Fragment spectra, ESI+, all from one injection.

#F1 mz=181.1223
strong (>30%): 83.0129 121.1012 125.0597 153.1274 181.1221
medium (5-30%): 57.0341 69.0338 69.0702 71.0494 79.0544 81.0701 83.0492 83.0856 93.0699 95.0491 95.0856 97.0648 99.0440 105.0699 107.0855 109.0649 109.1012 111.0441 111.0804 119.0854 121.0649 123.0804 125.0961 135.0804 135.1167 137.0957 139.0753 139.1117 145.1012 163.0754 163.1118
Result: The ion is C11H17O2+. Confidence 1.00. Observed at 219 s.
Peak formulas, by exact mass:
- 181.1221: C11H17O2+ precursor
- 163.1118: C11H15O+
- 153.1274: C10H17O+
- 139.1117: C9H15O+
- 139.0753: C8H11O2+
- 137.0957: C9H13O+
- 135.0804: C9H11O+
- 125.0961: C8H13O+
- 125.0597: C7H9O2+
- 123.0804: C8H11O+
- 121.0649: C8H9O+
- 119.0854: C9H11+
- 111.0804: C7H11O+
- 111.0441: C6H7O2+
- 109.1012: C8H13+
- 109.0649: C7H9O+
- 107.0855: C8H11+
- 105.0699: C8H9+
- 99.0440: C5H7O2+
- 97.0648: C6H9O+
- 95.0856: C7H11+
- 95.0491: C6H7O+
- 93.0699: C7H9+
- 83.0856: C6H11+
- 83.0492: C5H7O+
- 83.0129: C4H3O2+
- 81.0701: C6H9+
- 79.0544: C6H7+
- 71.0494: C4H7O+
- 69.0702: C5H9+
- 69.0338: C4H5O+
- 57.0341: C3H5O+

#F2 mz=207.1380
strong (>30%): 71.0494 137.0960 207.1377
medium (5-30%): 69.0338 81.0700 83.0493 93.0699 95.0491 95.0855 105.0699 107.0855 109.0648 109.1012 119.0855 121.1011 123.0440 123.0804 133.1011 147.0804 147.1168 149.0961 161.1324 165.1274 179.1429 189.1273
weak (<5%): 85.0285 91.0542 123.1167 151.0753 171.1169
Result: The ion is C13H19O2+. Confidence 0.99. Observed at 228 s.
Candidates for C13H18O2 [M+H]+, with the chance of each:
- 4-Oxo-b-ionone, CC(=O)C=CC1=C(C)C(=O)CCC1(C)C (0.11)
- 3,5,5-trimethyl-4-(3-oxobutylidene)cyclohex-2-en-1-one, CC(=O)CC=C1C(C)=CC(=O)CC1(C)C (0.03)
- something else (0.86)
Peak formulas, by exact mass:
- 207.1377: C13H19O2+ precursor
- 189.1273: C13H17O+
- 179.1429: C12H19O+
- 171.1169: C13H15+
- 165.1274: C11H17O+
- 151.0753: C9H11O2+
- 149.0961: C10H13O+
- 147.0804: C10H11O+
- 137.0960: C9H13O+
- 123.0804: C8H11O+
- 123.0440: C7H7O2+
- 119.0855: C9H11+
- 109.1012: C8H13+
- 109.0648: C7H9O+
- 107.0855: C8H11+
- 105.0699: C8H9+
- 95.0855: C7H11+
- 95.0491: C6H7O+
- 93.0699: C7H9+
- 91.0542: C7H7+
- 85.0285: C4H5O2+
- 83.0493: C5H7O+
- 81.0700: C6H9+
- 71.0494: C4H7O+
- 69.0338: C4H5O+

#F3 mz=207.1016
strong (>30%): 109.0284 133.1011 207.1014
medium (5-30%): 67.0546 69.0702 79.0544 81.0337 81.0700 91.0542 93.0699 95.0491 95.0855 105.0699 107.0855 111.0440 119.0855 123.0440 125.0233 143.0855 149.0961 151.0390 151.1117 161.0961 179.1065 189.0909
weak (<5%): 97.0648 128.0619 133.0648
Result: The ion is C12H15O3+. Confidence 1.00. Observed at 245 s.
Peak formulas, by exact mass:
- 207.1014: C12H15O3+ precursor
- 189.0909: C12H13O2+
- 179.1065: C11H15O2+
- 161.0961: C11H13O+
- 151.1117: C10H15O+
- 151.0390: C8H7O3+
- 149.0961: C10H13O+
- 143.0855: C11H11+
- 133.0648: C9H9O+
- 125.0233: C6H5O3+
- 123.0440: C7H7O2+
- 119.0855: C9H11+
- 111.0440: C6H7O2+
- 109.0284: C6H5O2+
- 107.0855: C8H11+
- 105.0699: C8H9+
- 97.0648: C6H9O+
- 95.0855: C7H11+
- 95.0491: C6H7O+
- 93.0699: C7H9+
- 91.0542: C7H7+
- 81.0700: C6H9+
- 81.0337: C5H5O+
- 79.0544: C6H7+
- 69.0702: C5H9+
- 67.0546: C5H7+

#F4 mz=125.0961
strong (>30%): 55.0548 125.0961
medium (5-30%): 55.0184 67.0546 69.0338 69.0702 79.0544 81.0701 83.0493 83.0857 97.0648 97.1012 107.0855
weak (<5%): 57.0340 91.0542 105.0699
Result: The ion is C8H13O+. Confidence 1.00. Observed at 249 s.
Peak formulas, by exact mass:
- 125.0961: C8H13O+ precursor
- 107.0855: C8H11+
- 97.1012: C7H13+
- 97.0648: C6H9O+
- 91.0542: C7H7+
- 83.0857: C6H11+
- 83.0493: C5H7O+
- 81.0701: C6H9+
- 79.0544: C6H7+
- 69.0702: C5H9+
- 69.0338: C4H5O+
- 67.0546: C5H7+
- 57.0340: C3H5O+
- 55.0548: C4H7+
- 55.0184: C3H3O+

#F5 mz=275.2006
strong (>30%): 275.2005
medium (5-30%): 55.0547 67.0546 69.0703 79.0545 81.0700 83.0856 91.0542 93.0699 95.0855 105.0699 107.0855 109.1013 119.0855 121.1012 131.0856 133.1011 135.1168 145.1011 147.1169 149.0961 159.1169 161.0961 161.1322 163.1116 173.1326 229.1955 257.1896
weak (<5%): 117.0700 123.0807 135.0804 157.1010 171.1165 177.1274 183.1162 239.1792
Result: The ion is C18H27O2+. Confidence 1.00. Observed at 285 s.
Peak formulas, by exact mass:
- 275.2005: C18H27O2+ precursor
- 257.1896: C18H25O+
- 239.1792: C18H23+
- 229.1955: C17H25+
- 177.1274: C12H17O+
- 171.1165: C13H15+
- 163.1116: C11H15O+
- 161.0961: C11H13O+
- 157.1010: C12H13+
- 149.0961: C10H13O+
- 135.0804: C9H11O+
- 123.0807: C8H11O+
- 119.0855: C9H11+
- 117.0700: C9H9+
- 109.1013: C8H13+
- 107.0855: C8H11+
- 105.0699: C8H9+
- 95.0855: C7H11+
- 93.0699: C7H9+
- 91.0542: C7H7+
- 83.0856: C6H11+
- 81.0700: C6H9+
- 79.0545: C6H7+
- 69.0703: C5H9+
- 67.0546: C5H7+
- 55.0547: C4H7+

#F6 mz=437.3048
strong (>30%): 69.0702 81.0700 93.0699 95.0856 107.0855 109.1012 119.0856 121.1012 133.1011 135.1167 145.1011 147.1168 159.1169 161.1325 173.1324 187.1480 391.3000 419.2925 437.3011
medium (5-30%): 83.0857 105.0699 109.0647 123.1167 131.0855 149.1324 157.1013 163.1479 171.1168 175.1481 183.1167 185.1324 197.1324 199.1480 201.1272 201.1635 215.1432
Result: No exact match. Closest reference: enoxolone, CC1(C(=O)O)CCC2(C)CCC3(C)C(=CC(=O)C4C5(C)CCC(O)C(C)(C)C5CCC43C)C2C1 ([M+H-H2O]+ 453.3363), shifted by -16.0313 (-CH4). That gives C29H41O3+. The link is tentative. Observed at 286 s.
Peak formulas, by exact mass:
- 437.3011: C29H41O3+ precursor
- 391.3000: C28H39O+
- 201.1635: C15H21+
- 201.1272: C14H17O+
- 199.1480: C15H19+
- 187.1480: C14H19+
- 185.1324: C14H17+
- 183.1167: C14H15+
- 175.1481: C13H19+
- 171.1168: C13H15+
- 163.1479: C12H19+
- 157.1013: C12H13+
- 119.0856: C9H11+
- 109.1012: C8H13+
- 109.0647: C7H9O+
- 107.0855: C8H11+
- 105.0699: C8H9+
- 95.0856: C7H11+
- 93.0699: C7H9+
- 83.0857: C6H11+
- 81.0700: C6H9+
- 69.0702: C5H9+

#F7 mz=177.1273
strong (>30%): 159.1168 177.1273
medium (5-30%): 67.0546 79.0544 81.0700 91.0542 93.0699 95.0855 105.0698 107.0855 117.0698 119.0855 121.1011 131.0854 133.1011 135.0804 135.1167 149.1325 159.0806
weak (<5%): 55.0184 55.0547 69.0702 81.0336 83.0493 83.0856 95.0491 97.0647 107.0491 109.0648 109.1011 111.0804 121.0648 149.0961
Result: The ion is C12H17O+. Confidence 1.00. Observed at 286 s.
Peak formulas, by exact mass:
- 177.1273: C12H17O+ precursor
- 149.0961: C10H13O+
- 135.0804: C9H11O+
- 121.0648: C8H9O+
- 119.0855: C9H11+
- 117.0698: C9H9+
- 111.0804: C7H11O+
- 109.1011: C8H13+
- 109.0648: C7H9O+
- 107.0855: C8H11+
- 107.0491: C7H7O+
- 105.0698: C8H9+
- 97.0647: C6H9O+
- 95.0855: C7H11+
- 95.0491: C6H7O+
- 93.0699: C7H9+
- 91.0542: C7H7+
- 83.0856: C6H11+
- 83.0493: C5H7O+
- 81.0700: C6H9+
- 81.0336: C5H5O+
- 79.0544: C6H7+
- 69.0702: C5H9+
- 67.0546: C5H7+
- 55.0547: C4H7+
- 55.0184: C3H3O+

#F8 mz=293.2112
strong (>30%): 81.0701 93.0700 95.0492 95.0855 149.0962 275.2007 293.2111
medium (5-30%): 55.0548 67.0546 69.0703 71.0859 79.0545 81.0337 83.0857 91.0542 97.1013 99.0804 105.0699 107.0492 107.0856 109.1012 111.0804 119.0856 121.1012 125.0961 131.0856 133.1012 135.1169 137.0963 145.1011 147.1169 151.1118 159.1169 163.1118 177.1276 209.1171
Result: The ion is C18H29O3+. Class: Fatty Acyls. Confidence 1.00. Observed at 298 s.
Peak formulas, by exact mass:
- 293.2111: C18H29O3+ precursor
- 275.2007: C18H27O2+
- 209.1171: C12H17O3+
- 177.1276: C12H17O+
- 163.1118: C11H15O+
- 151.1118: C10H15O+
- 149.0962: C10H13O+
- 137.0963: C9H13O+
- 125.0961: C8H13O+
- 119.0856: C9H11+
- 111.0804: C7H11O+
- 109.1012: C8H13+
- 107.0856: C8H11+
- 107.0492: C7H7O+
- 105.0699: C8H9+
- 99.0804: C6H11O+
- 97.1013: C7H13+
- 95.0855: C7H11+
- 95.0492: C6H7O+
- 93.0700: C7H9+
- 91.0542: C7H7+
- 83.0857: C6H11+
- 81.0701: C6H9+
- 81.0337: C5H5O+
- 79.0545: C6H7+
- 71.0859: C5H11+
- 69.0703: C5H9+
- 67.0546: C5H7+
- 55.0548: C4H7+

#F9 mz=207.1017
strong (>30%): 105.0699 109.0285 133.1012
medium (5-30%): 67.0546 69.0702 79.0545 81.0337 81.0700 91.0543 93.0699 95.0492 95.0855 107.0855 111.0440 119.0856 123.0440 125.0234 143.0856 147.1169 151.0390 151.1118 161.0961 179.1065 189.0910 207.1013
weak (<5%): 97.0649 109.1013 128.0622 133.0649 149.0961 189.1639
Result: The ion is C12H15O3+. Confidence 1.00. Observed at 303 s.
Peak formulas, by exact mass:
- 207.1013: C12H15O3+ precursor
- 189.0910: C12H13O2+
- 179.1065: C11H15O2+
- 161.0961: C11H13O+
- 151.1118: C10H15O+
- 151.0390: C8H7O3+
- 149.0961: C10H13O+
- 143.0856: C11H11+
- 133.0649: C9H9O+
- 125.0234: C6H5O3+
- 123.0440: C7H7O2+
- 119.0856: C9H11+
- 111.0440: C6H7O2+
- 109.1013: C8H13+
- 109.0285: C6H5O2+
- 107.0855: C8H11+
- 105.0699: C8H9+
- 97.0649: C6H9O+
- 95.0855: C7H11+
- 95.0492: C6H7O+
- 93.0699: C7H9+
- 91.0543: C7H7+
- 81.0700: C6H9+
- 81.0337: C5H5O+
- 79.0545: C6H7+
- 69.0702: C5H9+
- 67.0546: C5H7+

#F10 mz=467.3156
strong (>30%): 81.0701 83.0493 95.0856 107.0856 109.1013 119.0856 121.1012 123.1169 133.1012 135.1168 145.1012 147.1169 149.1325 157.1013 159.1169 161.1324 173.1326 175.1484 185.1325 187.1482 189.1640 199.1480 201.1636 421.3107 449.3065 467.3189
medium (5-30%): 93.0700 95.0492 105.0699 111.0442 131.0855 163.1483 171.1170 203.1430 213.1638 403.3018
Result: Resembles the [M+H-H2O]+ spectrum of enoxolone (CC1(C(=O)O)CCC2(C)CCC3(C)C(=CC(=O)C4C5(C)CCC(O)C(C)(C)C5CCC43C)C2C1, m/z 453.3363); the precursor differs by +O -H2. That gives C30H43O4+. Reads as CH2 oxidized to a carbonyl. The scaffold is a hypothesis. Observed at 308 s.
Peak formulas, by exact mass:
- 467.3189: C30H43O4+ precursor
- 449.3065: C30H41O3+
- 421.3107: C29H41O2+
- 203.1430: C14H19O+
- 201.1636: C15H21+
- 199.1480: C15H19+
- 189.1640: C14H21+
- 187.1482: C14H19+
- 185.1325: C14H17+
- 175.1484: C13H19+
- 171.1170: C13H15+
- 163.1483: C12H19+
- 157.1013: C12H13+
- 119.0856: C9H11+
- 109.1013: C8H13+
- 107.0856: C8H11+
- 105.0699: C8H9+
- 95.0856: C7H11+
- 95.0492: C6H7O+
- 93.0700: C7H9+
- 83.0493: C5H7O+
- 81.0701: C6H9+

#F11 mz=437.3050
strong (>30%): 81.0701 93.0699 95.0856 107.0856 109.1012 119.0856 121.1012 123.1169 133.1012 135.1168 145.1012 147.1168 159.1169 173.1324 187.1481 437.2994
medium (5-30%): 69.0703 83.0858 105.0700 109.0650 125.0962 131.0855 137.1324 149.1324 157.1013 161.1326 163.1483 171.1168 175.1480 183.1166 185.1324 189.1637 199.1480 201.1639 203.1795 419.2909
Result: Level 3: related to the [M+H-H2O]+ ion of enoxolone, CC1(C(=O)O)CCC2(C)CCC3(C)C(=CC(=O)C4C5(C)CCC(O)C(C)(C)C5CCC43C)C2C1, with -CH4 (-16.0313 Da). That gives C29H41O3+. The link is tentative. Observed at 309 s.
Peak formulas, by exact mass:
- 201.1639: C15H21+
- 199.1480: C15H19+
- 189.1637: C14H21+
- 187.1481: C14H19+
- 185.1324: C14H17+
- 183.1166: C14H15+
- 175.1480: C13H19+
- 171.1168: C13H15+
- 163.1483: C12H19+
- 157.1013: C12H13+
- 119.0856: C9H11+
- 109.1012: C8H13+
- 109.0650: C7H9O+
- 107.0856: C8H11+
- 105.0700: C8H9+
- 95.0856: C7H11+
- 93.0699: C7H9+
- 83.0858: C6H11+
- 81.0701: C6H9+
- 69.0703: C5H9+

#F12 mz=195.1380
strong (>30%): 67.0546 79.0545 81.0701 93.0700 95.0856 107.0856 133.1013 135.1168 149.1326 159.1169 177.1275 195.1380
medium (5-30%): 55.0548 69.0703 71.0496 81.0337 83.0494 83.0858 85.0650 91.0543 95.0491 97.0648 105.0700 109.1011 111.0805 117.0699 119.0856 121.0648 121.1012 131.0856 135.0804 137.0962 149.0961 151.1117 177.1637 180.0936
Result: The ion is C12H19O2+. Confidence 1.00. Observed at 310 s.
Peak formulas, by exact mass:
- 195.1380: C12H19O2+ precursor
- 177.1275: C12H17O+
- 151.1117: C10H15O+
- 149.0961: C10H13O+
- 137.0962: C9H13O+
- 135.0804: C9H11O+
- 121.0648: C8H9O+
- 119.0856: C9H11+
- 117.0699: C9H9+
- 111.0805: C7H11O+
- 109.1011: C8H13+
- 107.0856: C8H11+
- 105.0700: C8H9+
- 97.0648: C6H9O+
- 95.0856: C7H11+
- 95.0491: C6H7O+
- 93.0700: C7H9+
- 91.0543: C7H7+
- 85.0650: C5H9O+
- 83.0858: C6H11+
- 83.0494: C5H7O+
- 81.0701: C6H9+
- 81.0337: C5H5O+
- 79.0545: C6H7+
- 71.0496: C4H7O+
- 69.0703: C5H9+
- 67.0546: C5H7+
- 55.0548: C4H7+

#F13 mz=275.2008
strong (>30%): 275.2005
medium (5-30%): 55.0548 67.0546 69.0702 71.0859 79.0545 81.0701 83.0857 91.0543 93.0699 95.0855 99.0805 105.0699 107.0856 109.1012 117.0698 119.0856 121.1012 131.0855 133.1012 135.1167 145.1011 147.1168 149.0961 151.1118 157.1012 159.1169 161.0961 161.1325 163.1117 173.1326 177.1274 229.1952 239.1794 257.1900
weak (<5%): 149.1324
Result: The ion is C18H27O2+. Class: Fatty Acyls. Possibly formed in the source. Confidence 1.00. Observed at 311 s.
Peak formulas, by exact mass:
- 275.2005: C18H27O2+ precursor
- 257.1900: C18H25O+
- 239.1794: C18H23+
- 229.1952: C17H25+
- 177.1274: C12H17O+
- 163.1117: C11H15O+
- 161.0961: C11H13O+
- 157.1012: C12H13+
- 151.1118: C10H15O+
- 149.0961: C10H13O+
- 119.0856: C9H11+
- 117.0698: C9H9+
- 109.1012: C8H13+
- 107.0856: C8H11+
- 105.0699: C8H9+
- 99.0805: C6H11O+
- 95.0855: C7H11+
- 93.0699: C7H9+
- 91.0543: C7H7+
- 83.0857: C6H11+
- 81.0701: C6H9+
- 79.0545: C6H7+
- 71.0859: C5H11+
- 69.0702: C5H9+
- 67.0546: C5H7+
- 55.0548: C4H7+

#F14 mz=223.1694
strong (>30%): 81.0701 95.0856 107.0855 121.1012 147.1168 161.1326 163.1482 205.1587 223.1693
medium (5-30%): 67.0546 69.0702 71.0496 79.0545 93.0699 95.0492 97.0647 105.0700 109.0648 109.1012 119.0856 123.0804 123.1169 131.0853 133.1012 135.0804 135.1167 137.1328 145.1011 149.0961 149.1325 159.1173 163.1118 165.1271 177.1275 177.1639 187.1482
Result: The ion is C14H23O2+. Confidence 1.00. Observed at 312 s.
Peak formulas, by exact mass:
- 223.1693: C14H23O2+ precursor
- 205.1587: C14H21O+
- 187.1482: C14H19+
- 177.1639: C13H21+
- 177.1275: C12H17O+
- 165.1271: C11H17O+
- 163.1482: C12H19+
- 163.1118: C11H15O+
- 149.0961: C10H13O+
- 137.1328: C10H17+
- 135.0804: C9H11O+
- 123.0804: C8H11O+
- 119.0856: C9H11+
- 109.1012: C8H13+
- 109.0648: C7H9O+
- 107.0855: C8H11+
- 105.0700: C8H9+
- 97.0647: C6H9O+
- 95.0856: C7H11+
- 95.0492: C6H7O+
- 93.0699: C7H9+
- 81.0701: C6H9+
- 79.0545: C6H7+
- 71.0496: C4H7O+
- 69.0702: C5H9+
- 67.0546: C5H7+

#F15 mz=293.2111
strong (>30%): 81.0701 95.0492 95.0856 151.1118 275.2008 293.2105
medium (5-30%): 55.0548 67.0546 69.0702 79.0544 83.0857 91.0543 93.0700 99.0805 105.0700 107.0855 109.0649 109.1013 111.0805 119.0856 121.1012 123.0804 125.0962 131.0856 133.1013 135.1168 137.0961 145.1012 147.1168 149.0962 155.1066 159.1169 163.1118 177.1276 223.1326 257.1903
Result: The ion is C18H29O3+. Class: Fatty Acyls. Confidence 1.00. Observed at 322 s.
Peak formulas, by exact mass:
- 293.2105: C18H29O3+ precursor
- 275.2008: C18H27O2+
- 257.1903: C18H25O+
- 223.1326: C13H19O3+
- 177.1276: C12H17O+
- 163.1118: C11H15O+
- 155.1066: C9H15O2+
- 151.1118: C10H15O+
- 149.0962: C10H13O+
- 137.0961: C9H13O+
- 125.0962: C8H13O+
- 123.0804: C8H11O+
- 119.0856: C9H11+
- 111.0805: C7H11O+
- 109.1013: C8H13+
- 109.0649: C7H9O+
- 107.0855: C8H11+
- 105.0700: C8H9+
- 99.0805: C6H11O+
- 95.0856: C7H11+
- 95.0492: C6H7O+
- 93.0700: C7H9+
- 91.0543: C7H7+
- 83.0857: C6H11+
- 81.0701: C6H9+
- 79.0544: C6H7+
- 69.0702: C5H9+
- 67.0546: C5H7+
- 55.0548: C4H7+

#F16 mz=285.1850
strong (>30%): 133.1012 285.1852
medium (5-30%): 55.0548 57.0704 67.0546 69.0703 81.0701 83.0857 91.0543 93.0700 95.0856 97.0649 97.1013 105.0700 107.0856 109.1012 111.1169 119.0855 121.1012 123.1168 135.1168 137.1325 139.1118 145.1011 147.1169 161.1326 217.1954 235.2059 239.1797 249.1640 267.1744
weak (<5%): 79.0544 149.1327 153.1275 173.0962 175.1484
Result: The ion is C19H25O2+. Confidence 0.99. Observed at 323 s.
Peak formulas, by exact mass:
- 285.1852: C19H25O2+ precursor
- 267.1744: C19H23O+
- 249.1640: C19H21+
- 239.1797: C18H23+
- 175.1484: C13H19+
- 173.0962: C12H13O+
- 153.1275: C10H17O+
- 139.1118: C9H15O+
- 137.1325: C10H17+
- 119.0855: C9H11+
- 111.1169: C8H15+
- 109.1012: C8H13+
- 107.0856: C8H11+
- 105.0700: C8H9+
- 97.1013: C7H13+
- 97.0649: C6H9O+
- 95.0856: C7H11+
- 93.0700: C7H9+
- 91.0543: C7H7+
- 83.0857: C6H11+
- 81.0701: C6H9+
- 79.0544: C6H7+
- 69.0703: C5H9+
- 67.0546: C5H7+
- 57.0704: C4H9+
- 55.0548: C4H7+

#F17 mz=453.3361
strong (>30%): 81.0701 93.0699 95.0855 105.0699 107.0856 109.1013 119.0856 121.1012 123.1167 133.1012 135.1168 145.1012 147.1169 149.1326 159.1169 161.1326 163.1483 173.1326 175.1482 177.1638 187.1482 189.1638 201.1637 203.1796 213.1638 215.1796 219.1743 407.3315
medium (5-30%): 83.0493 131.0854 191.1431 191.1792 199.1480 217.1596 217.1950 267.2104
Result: The ion is C30H45O3+. Class: Prenol lipids. Confidence 1.00. Observed at 323 s.
Peak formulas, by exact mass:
- 407.3315: C29H43O+
- 267.2104: C20H27+
- 219.1743: C15H23O+
- 217.1950: C16H25+
- 217.1596: C15H21O+
- 215.1796: C16H23+
- 213.1638: C16H21+
- 203.1796: C15H23+
- 201.1637: C15H21+
- 199.1480: C15H19+
- 191.1792: C14H23+
- 191.1431: C13H19O+
- 189.1638: C14H21+
- 187.1482: C14H19+
- 177.1638: C13H21+
- 175.1482: C13H19+
- 163.1483: C12H19+
- 119.0856: C9H11+
- 109.1013: C8H13+
- 107.0856: C8H11+
- 105.0699: C8H9+
- 95.0855: C7H11+
- 93.0699: C7H9+
- 83.0493: C5H7O+
- 81.0701: C6H9+

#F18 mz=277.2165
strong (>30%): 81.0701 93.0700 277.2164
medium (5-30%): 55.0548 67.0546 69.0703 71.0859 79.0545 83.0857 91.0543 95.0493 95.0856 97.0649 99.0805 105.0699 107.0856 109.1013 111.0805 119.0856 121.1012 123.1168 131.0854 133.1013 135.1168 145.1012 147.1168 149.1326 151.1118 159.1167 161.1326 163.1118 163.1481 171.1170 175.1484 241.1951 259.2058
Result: The ion is C18H29O2+. Confidence 1.00. Observed at 331 s.
Peak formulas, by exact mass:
- 277.2164: C18H29O2+ precursor
- 259.2058: C18H27O+
- 241.1951: C18H25+
- 175.1484: C13H19+
- 163.1481: C12H19+
- 163.1118: C11H15O+
- 151.1118: C10H15O+
- 119.0856: C9H11+
- 111.0805: C7H11O+
- 109.1013: C8H13+
- 107.0856: C8H11+
- 105.0699: C8H9+
- 99.0805: C6H11O+
- 97.0649: C6H9O+
- 95.0856: C7H11+
- 95.0493: C6H7O+
- 93.0700: C7H9+
- 91.0543: C7H7+
- 83.0857: C6H11+
- 81.0701: C6H9+
- 79.0545: C6H7+
- 71.0859: C5H11+
- 69.0703: C5H9+
- 67.0546: C5H7+
- 55.0548: C4H7+

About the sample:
Source given for the study: environmental samples
Mass spectrometer: Q Exactive
Preparation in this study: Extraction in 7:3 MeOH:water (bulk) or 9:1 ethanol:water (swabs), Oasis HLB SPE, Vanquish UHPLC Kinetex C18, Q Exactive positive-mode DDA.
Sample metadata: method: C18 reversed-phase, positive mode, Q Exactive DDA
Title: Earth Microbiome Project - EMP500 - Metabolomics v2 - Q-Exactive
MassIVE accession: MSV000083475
